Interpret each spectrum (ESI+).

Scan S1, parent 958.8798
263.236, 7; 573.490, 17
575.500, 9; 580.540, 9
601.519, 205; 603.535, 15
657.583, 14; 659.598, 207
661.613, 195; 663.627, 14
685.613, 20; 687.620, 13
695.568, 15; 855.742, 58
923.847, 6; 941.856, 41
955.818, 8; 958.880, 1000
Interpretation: [M+NH4]+ of TG 58:3, C61H112O6 (rule-based lipid annotation). RT = 11.1 min.
Peak assignments: 958.880 C61H116NO6+ precursor; 941.856 C61H113O6+; 685.613 C45H81O4+; 663.627 C43H83O4+; 661.613 C43H81O4+; 659.598 C43H79O4+; 657.583 C43H77O4+; 603.535 C39H71O4+; 601.519 C39H69O4+; 575.500 C37H67O4+; 573.490 C37H65O4+

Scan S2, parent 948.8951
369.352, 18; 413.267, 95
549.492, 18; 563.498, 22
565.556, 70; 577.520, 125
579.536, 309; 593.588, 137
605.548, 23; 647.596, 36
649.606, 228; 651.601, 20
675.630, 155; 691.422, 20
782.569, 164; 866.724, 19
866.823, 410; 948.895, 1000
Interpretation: triacylglycerol; TG 57:1; C60H114O6; [M+NH4]+. RT = 11.4 min.
Peak assignments: 948.895 C60H118NO6+ precursor; 675.630 C44H83O4+; 647.596 C42H79O4+; 605.548 C39H73O4+; 593.588 C39H77O3+; 579.536 C37H71O4+; 577.520 C37H69O4+; 565.556 C37H73O3+; 369.352 C27H45+

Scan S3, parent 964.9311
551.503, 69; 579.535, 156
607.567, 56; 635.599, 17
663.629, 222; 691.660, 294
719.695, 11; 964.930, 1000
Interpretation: triacylglycerol; TG 58:0; C61H118O6; [M+NH4]+. RT = 11.8 min.
Peak assignments: 964.930 C61H122NO6+ precursor; 691.660 C45H87O4+; 663.629 C43H83O4+; 635.599 C41H79O4+; 607.567 C39H75O4+; 579.535 C37H71O4+; 551.503 C35H67O4+

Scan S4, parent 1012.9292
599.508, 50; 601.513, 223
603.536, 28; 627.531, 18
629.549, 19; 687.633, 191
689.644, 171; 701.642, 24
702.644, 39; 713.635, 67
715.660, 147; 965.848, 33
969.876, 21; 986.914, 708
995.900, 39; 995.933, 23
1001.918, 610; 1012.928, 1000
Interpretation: Composition C65H122NO6+; not identified further. Confidence 1.00. RT = 11.3 min.
Peak assignments: 1012.928 C65H122NO6+ precursor; 995.900 C65H119O6+; 986.914 C63H120NO6+; 715.660 C47H87O4+; 689.644 C45H85O4+

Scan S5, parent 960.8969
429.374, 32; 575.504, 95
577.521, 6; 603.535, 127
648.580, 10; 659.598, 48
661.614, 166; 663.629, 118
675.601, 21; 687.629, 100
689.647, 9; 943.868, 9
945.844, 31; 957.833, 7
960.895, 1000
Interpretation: triacylglycerol; TG 58:2; C61H114O6; [M+NH4]+. RT = 11.3 min.
Peak assignments: 960.895 C61H118NO6+ precursor; 943.868 C61H115O6+; 689.647 C45H85O4+; 687.629 C45H83O4+; 663.629 C43H83O4+; 661.614 C43H81O4+; 659.598 C43H79O4+; 603.535 C39H71O4+; 575.504 C37H67O4+; 429.374 C29H49O2+

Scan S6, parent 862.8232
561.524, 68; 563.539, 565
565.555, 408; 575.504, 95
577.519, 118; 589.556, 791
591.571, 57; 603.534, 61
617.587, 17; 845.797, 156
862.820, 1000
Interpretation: [M+NH4]+ of TG O-52:2, C55H104O5; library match, given at the level the spectrum supports. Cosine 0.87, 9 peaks. RT = 11.0 min.
Peak assignments: 862.820 C55H108NO5+ precursor; 845.797 C55H105O5+; 589.556 C39H73O3+; 565.555 C37H73O3+; 563.539 C37H71O3+; 561.524 C37H69O3+

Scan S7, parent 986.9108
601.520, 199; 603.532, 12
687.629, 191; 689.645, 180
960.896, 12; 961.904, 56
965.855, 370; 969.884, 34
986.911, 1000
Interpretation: triacylglycerol; TG 60:3; C63H116O6; [M+NH4]+. Co-elutes with S4, which gives this ion as a fragment: possibly formed in the source. RT = 11.3 min.
Peak assignments: 986.911 C63H120NO6+ precursor; 969.884 C63H117O6+; 689.645 C45H85O4+; 687.629 C45H83O4+; 601.520 C39H69O4+

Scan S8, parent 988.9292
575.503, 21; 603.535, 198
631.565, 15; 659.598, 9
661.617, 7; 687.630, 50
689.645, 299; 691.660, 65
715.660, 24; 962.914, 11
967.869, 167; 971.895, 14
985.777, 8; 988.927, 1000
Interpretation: [M+NH4]+ of TG 60:2, C63H118O6 (rule-based lipid annotation). Sum composition; the individual chains are not resolved. RT = 11.5 min.
Peak assignments: 988.927 C63H122NO6+ precursor; 971.895 C63H119O6+; 715.660 C47H87O4+; 691.660 C45H87O4+; 689.645 C45H85O4+; 687.630 C45H83O4+; 631.565 C41H75O4+; 603.535 C39H71O4+; 575.503 C37H67O4+

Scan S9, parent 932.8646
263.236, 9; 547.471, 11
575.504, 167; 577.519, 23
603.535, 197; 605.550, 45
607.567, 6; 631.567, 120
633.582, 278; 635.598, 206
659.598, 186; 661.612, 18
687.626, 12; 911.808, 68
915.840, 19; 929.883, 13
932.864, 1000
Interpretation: triacylglycerol; TG 56:2; C59H110O6; [M+NH4]+. Sum composition; the individual chains are not resolved. RT = 11.1 min.
Peak assignments: 932.864 C59H114NO6+ precursor; 915.840 C59H111O6+; 687.626 C45H83O4+; 661.612 C43H81O4+; 659.598 C43H79O4+; 635.598 C41H79O4+; 633.582 C41H77O4+; 631.567 C41H75O4+; 605.550 C39H73O4+; 603.535 C39H71O4+; 577.519 C37H69O4+; 575.504 C37H67O4+; 547.471 C35H63O4+

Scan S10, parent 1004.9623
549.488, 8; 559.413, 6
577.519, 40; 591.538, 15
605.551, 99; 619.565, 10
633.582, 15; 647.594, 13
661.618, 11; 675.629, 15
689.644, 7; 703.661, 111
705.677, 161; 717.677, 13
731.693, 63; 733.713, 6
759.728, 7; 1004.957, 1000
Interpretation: Lipid: TG 61:1 (C64H122O6, [M+NH4]+). Only the total of carbons and double bonds is known. RT = 11.9 min.
Peak assignments: 1004.957 C64H126NO6+ precursor; 731.693 C48H91O4+; 717.677 C47H89O4+; 705.677 C46H89O4+; 703.661 C46H87O4+; 689.644 C45H85O4+; 675.629 C44H83O4+; 647.594 C42H79O4+; 633.582 C41H77O4+; 619.565 C40H75O4+; 605.551 C39H73O4+; 591.538 C38H71O4+; 577.519 C37H69O4+

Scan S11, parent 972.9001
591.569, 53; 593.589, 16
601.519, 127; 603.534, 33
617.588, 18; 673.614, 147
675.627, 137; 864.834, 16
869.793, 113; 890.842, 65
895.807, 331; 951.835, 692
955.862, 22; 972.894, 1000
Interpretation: triacylglycerol; TG 59:3; C62H114O6; [M+NH4]+. Only the total of carbons and double bonds is known. RT = 11.2 min.
Peak assignments: 972.894 C62H118NO6+ precursor; 895.807 C59H107O5+; 869.793 C57H105O5+; 675.627 C44H83O4+; 673.614 C44H81O4+; 603.534 C39H71O4+; 601.519 C39H69O4+; 591.569 C39H75O3+

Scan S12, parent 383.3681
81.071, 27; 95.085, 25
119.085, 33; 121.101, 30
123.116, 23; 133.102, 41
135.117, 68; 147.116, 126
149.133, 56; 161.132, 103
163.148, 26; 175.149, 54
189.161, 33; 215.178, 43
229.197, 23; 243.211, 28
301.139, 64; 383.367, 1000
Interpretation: Composition C28H47+; not identified further. Likely class: Steroids and steroid derivatives. Confidence 0.91. RT = 10.8 min.
Peak assignments: 383.367 C28H47+ precursor; 243.211 C18H27+; 215.178 C16H23+; 175.149 C13H19+; 163.148 C12H19+; 161.132 C12H17+; 149.133 C11H17+; 147.116 C11H15+; 135.117 C10H15+; 123.116 C9H15+; 121.101 C9H13+; 119.085 C9H11+; 95.085 C7H11+; 81.071 C6H9+
Possible structures (probability): Campesterol, CC(C)C(C)CCC(C)C1CCC2C3CC=C4CC(O)CCC4(C)C3CCC12C as [M+H-H2O]+: 0.13; C=C1CCC2(C)C(=CCC3C2CCC2(C)C(C(C)CCCC(C)C)CCC32)C1 as [M+H]+: 0.07; 6alpha-hydroxycampestanol, CC(C)C(C)CCC(C)C1CCC2C3CC(O)C4CC(O)CCC4(C)C3CCC12C as [M+H-2H2O]+: 0.04; other: 0.76

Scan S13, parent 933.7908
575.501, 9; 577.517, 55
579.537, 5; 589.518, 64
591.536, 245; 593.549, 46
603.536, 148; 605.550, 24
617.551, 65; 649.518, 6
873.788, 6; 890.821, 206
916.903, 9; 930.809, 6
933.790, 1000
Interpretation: Tentative composition C59H106NaO6+. RT = 10.7 min.
Peak assignments: 933.790 C59H106NaO6+ precursor; 603.536 C39H71O4+; 591.536 C38H71O4+

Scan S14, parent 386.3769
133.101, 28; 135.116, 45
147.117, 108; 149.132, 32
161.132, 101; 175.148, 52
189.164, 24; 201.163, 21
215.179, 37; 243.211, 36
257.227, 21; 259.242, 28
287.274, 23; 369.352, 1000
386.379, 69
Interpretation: Composition C27H48N+; not identified further. Likely class: Steroids and steroid derivatives. Confidence 1.00. RT = 10.9 min.
Peak assignments: 386.379 C27H48N+ precursor; 369.352 C27H45+; 175.148 C13H19+; 161.132 C12H17+; 147.117 C11H15+; 135.116 C10H15+

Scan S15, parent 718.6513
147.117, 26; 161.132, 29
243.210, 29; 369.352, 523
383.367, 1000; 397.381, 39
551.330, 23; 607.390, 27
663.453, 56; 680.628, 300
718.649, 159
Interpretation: Level 3: CE 22:4 | C49H80O2 | [M+NH4]+. Double-bond position and branching are not determined. RT = 10.8 min.
Peak assignments: 718.649 C49H84NO2+ precursor; 383.367 C28H47+; 369.352 C27H45+

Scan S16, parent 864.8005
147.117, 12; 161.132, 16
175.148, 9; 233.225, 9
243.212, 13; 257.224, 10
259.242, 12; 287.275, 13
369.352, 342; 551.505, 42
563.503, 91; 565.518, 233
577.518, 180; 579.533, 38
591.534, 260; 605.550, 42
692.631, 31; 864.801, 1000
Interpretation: Lipid: TG 51:1 (C54H102O6, [M+NH4]+). RT = 10.7 min.
Peak assignments: 864.801 C54H106NO6+ precursor; 605.550 C39H73O4+; 591.534 C38H71O4+; 579.533 C37H71O4+; 577.518 C37H69O4+; 565.518 C36H69O4+; 563.503 C36H67O4+; 551.505 C35H67O4+; 369.352 C27H45+; 161.132 C12H17+

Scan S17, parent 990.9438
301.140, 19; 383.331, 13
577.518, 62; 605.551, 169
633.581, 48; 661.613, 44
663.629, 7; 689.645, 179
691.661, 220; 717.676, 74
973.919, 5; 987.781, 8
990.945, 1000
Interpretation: triacylglycerol; TG 60:1; C63H120O6; [M+NH4]+. RT = 11.7 min.
Peak assignments: 990.945 C63H124NO6+ precursor; 717.676 C47H89O4+; 691.661 C45H87O4+; 689.645 C45H85O4+; 661.613 C43H81O4+; 633.581 C41H77O4+; 605.551 C39H73O4+; 577.518 C37H69O4+; 383.331 C27H43O+

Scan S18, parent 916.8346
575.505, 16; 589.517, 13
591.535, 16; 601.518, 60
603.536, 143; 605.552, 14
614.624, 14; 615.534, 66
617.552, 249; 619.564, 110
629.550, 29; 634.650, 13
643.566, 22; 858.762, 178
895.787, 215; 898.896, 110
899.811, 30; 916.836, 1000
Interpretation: Level 3: TG 55:3 | C58H106O6 | [M+NH4]+. RT = 10.7 min.
Peak assignments: 916.836 C58H110NO6+ precursor; 899.811 C58H107O6+; 858.762 C55H102O6+•; 643.566 C42H75O4+; 634.650 C42H84NO2+; 629.550 C41H73O4+; 619.564 C40H75O4+; 617.552 C40H73O4+; 615.534 C40H71O4+; 614.624 C42H80NO+; 605.552 C39H73O4+; 603.536 C39H71O4+; 601.518 C39H69O4+; 591.535 C38H71O4+; 589.517 C38H69O4+; 575.505 C37H67O4+

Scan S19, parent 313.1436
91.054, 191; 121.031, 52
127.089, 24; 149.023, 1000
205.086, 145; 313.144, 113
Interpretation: Composition C19H21O4+; not identified further. Likely class: Benzene and substituted derivatives. Confidence 1.00. RT = 12.7 min.
Peak assignments: 313.144 C19H21O4+ precursor; 205.086 C12H13O3+; 149.023 C8H5O3+; 91.054 C7H7+

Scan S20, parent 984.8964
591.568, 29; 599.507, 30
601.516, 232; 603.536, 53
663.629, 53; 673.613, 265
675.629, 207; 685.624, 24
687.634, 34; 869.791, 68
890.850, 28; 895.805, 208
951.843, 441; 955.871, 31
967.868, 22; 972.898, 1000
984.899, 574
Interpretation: Composition C63H118NO6+; not identified further. Likely class: Glycerolipids. Confidence 0.99. RT = 11.2 min.
Peak assignments: 984.899 C63H118NO6+ precursor; 895.805 C59H107O5+; 869.791 C57H105O5+; 675.629 C44H83O4+; 673.613 C44H81O4+; 663.629 C43H83O4+; 603.536 C39H71O4+; 601.516 C39H69O4+

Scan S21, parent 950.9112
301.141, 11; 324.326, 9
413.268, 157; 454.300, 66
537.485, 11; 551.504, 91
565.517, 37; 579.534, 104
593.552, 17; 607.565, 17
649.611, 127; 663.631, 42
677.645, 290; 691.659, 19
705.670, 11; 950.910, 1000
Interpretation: triacylglycerol; TG 57:0; C60H116O6; [M+NH4]+. RT = 11.6 min.
Peak assignments: 950.910 C60H120NO6+ precursor; 691.659 C45H87O4+; 677.645 C44H85O4+; 663.631 C43H83O4+; 649.611 C42H81O4+; 607.565 C39H75O4+; 593.552 C38H73O4+; 579.534 C37H71O4+; 565.517 C36H69O4+; 551.504 C35H67O4+

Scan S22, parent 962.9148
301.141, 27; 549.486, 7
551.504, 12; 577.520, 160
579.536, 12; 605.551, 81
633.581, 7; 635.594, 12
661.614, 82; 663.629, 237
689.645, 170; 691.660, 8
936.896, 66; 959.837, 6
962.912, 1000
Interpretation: Composition C61H120NO6+; not identified further. Likely class: Glycerolipids. Confidence 1.00. RT = 11.5 min.
Peak assignments: 962.912 C61H120NO6+ precursor; 936.896 C59H118NO6+; 689.645 C45H85O4+; 663.629 C43H83O4+; 661.614 C43H81O4+; 635.594 C41H79O4+; 605.551 C39H73O4+; 579.536 C37H71O4+; 577.520 C37H69O4+; 551.504 C35H67O4+

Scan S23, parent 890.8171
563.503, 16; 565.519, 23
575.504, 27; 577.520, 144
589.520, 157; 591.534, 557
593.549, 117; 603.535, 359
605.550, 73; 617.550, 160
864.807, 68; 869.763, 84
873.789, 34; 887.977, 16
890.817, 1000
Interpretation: [M+NH4]+ of TG 53:2, C56H104O6 (rule-based lipid annotation). RT = 10.7 min.
Peak assignments: 890.817 C56H108NO6+ precursor; 873.789 C56H105O6+; 617.550 C40H73O4+; 605.550 C39H73O4+; 603.535 C39H71O4+; 593.549 C38H73O4+; 591.534 C38H71O4+; 589.520 C38H69O4+; 577.520 C37H69O4+; 575.504 C37H67O4+; 565.519 C36H69O4+

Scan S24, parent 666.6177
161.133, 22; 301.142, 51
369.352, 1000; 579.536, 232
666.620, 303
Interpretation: Composition C45H80NO2+; not identified further. Likely class: Steroids and steroid derivatives. Confidence 1.00. RT = 10.8 min.
Peak assignments: 666.620 C45H80NO2+ precursor; 579.536 C40H69NO+•; 369.352 C27H45+

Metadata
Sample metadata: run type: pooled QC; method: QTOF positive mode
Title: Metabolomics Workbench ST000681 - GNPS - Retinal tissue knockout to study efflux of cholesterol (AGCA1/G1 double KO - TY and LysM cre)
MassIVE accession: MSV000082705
